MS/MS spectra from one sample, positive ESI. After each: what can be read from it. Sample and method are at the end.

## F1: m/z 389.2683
95.0854 9 C7H11+
149.0955 14 C10H13O+
165.0910 100 C10H13O2+
177.0910 11 C11H13O2+
191.1069 10 C12H15O2+
203.1054 11
205.1215 13 C13H17O2+
343.2624 8 C23H35O2+ (loss of CH2O2)
371.2577 18 C24H35O3+ (loss of H2O)
389.2678 9 C24H37O4+ precursor
Composition C24H37O4+; not identified further. Confidence 1.00. Eluted at 6.3 min.

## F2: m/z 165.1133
59.0607 17 C2H7N2+
83.0605 51 C4H7N2+ (loss of C4H6N2)
107.0604 18 C6H7N2+ (loss of C2H6N2)
123.0915 12 C7H11N2+ (loss of CH2N2)
124.0868 100 C6H10N3+ (loss of C2H3N)
125.0710 8
125.0821 30 C5H9N4+ (loss of C3H4)
147.0916 5
148.0868 39 C8H10N3+ (loss of NH3)
165.1135 56 C8H13N4+ precursor
Composition C8H13N4+; not identified further. Confidence 1.00. Eluted at 9.5 min.

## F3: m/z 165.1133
59.0608 12 C2H7N2+
83.0605 41 C4H7N2+ (loss of C4H6N2)
107.0602 23 C6H7N2+ (loss of C2H6N2)
123.0914 6 C7H11N2+ (loss of CH2N2)
124.0868 100 C6H10N3+ (loss of C2H3N)
125.0709 7
125.0819 23 C5H9N4+ (loss of C3H4)
147.0910 5
148.0867 38 C8H10N3+ (loss of NH3)
165.1134 46 C8H13N4+ precursor
Composition C8H13N4+; not identified further. Confidence 1.00. Eluted at 9.0 min.

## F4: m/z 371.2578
145.1012 34 C11H13+
147.1168 88 C11H15+
161.1325 11 C12H17+
165.1274 11 C11H17O+
199.1481 15 C15H19+
307.2414 18 C23H31+ (loss of CH2O2 + H2O)
325.2522 100 C23H33O+ (loss of CH2O2)
335.2366 16 C24H31O+ (loss of 2 H2O)
353.2477 22 C24H33O2+ (loss of H2O)
371.2581 37 C24H35O3+ precursor
Composition C24H35O3+; not identified further. Confidence 1.00. Eluted at 5.4 min.

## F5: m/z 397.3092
95.0853 18 C7H11+
145.1009 8 C11H13+
169.1016 7 C13H13+
197.1326 8 C15H17+
257.1545 16 C17H21O2+
271.2063 7 C19H27O+
337.1834 16
355.1935 8
379.2997 8 C27H39O+ (loss of H2O)
397.3086 100 C27H41O2+ precursor
Composition C27H41O2+; not identified further. Confidence 0.99. Eluted at 6.9 min.

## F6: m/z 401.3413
95.0856 17 C7H11+
105.0699 9 C8H9+
109.1012 14 C8H13+
133.1010 20 C10H13+
157.1013 18 C12H13+
163.1118 11 C11H15O+
365.3204 22 C27H41+ (loss of 2 H2O)
383.3308 100 C27H43O+ (loss of H2O)
384.3354 15
401.3410 17 C27H45O2+ precursor
Composition C27H45O2+; not identified further. Confidence 1.00. Eluted at 8.3 min.

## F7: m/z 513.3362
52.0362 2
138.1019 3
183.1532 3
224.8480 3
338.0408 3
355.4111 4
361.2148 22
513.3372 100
No confident match or formula. Eluted at 7.5 min.

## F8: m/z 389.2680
145.1011 24 C11H13+
147.1168 66 C11H15+
199.1479 10 C15H19+
213.1637 11 C16H21+
307.2413 18 C23H31+ (loss of CH6O4)
325.2522 100 C23H33O+ (loss of CH2O2 + H2O)
326.2553 12
335.2364 15 C24H31O+ (loss of 3 H2O)
353.2475 29 C24H33O2+ (loss of 2 H2O)
371.2581 57 C24H35O3+ (loss of H2O)
Composition C24H37O4+; not identified further. Confidence 1.00. Eluted at 5.5 min.

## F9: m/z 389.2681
95.0854 12 C7H11+
135.1166 14 C10H15+
159.1168 10 C12H15+
175.1116 26 C12H15O+
177.1272 16 C12H17O+
195.1377 12 C12H19O2+
335.2364 11 C24H31O+ (loss of 3 H2O)
353.2473 23 C24H33O2+ (loss of 2 H2O)
371.2579 60 C24H35O3+ (loss of H2O)
389.2682 100 C24H37O4+ precursor
Composition C24H37O4+; not identified further. Class: Steroids and steroid derivatives. Confidence 1.00. Eluted at 4.9 min.
Candidates, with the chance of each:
  CC(CCC(=O)O)C1CCC2C3C(=O)C(O)C4CC(O)CCC4(C)C3CCC12C as [M+H-H2O]+ (30%)
  9(11),(5beta)-Cholenic acid-3alpha-ol-12-one, CC(CCC(=O)O)C1CCC2C3CCC4CC(O)CCC4(C)C3=CC(=O)C12C as [M+H]+ (7%)
  3beta-Hydroxy-11-oxo-5beta-chol-8-en-24-oic Acid, CC(CCC(=O)O)C1CCC2C3=C(C(=O)CC21C)C1(C)CCC(O)CC1CC3 as [M+H]+ (5%)
  3,6-Diketocholanic acid, CC(CCC(=O)O)C1CCC2C3CC(=O)C4CC(=O)CCC4(C)C3CCC12C as [M+H]+ (4%)
  none of these (54%)

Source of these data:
Source: Rattus norvegicus
Mass spectrometer: maXis
Preparation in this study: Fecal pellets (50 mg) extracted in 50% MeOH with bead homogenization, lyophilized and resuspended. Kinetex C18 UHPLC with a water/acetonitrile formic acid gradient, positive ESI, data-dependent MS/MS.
Material: feces
Method: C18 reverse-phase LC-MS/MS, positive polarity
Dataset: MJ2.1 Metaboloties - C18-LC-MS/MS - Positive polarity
Keywords: MJ2.1 metabolites
Accession: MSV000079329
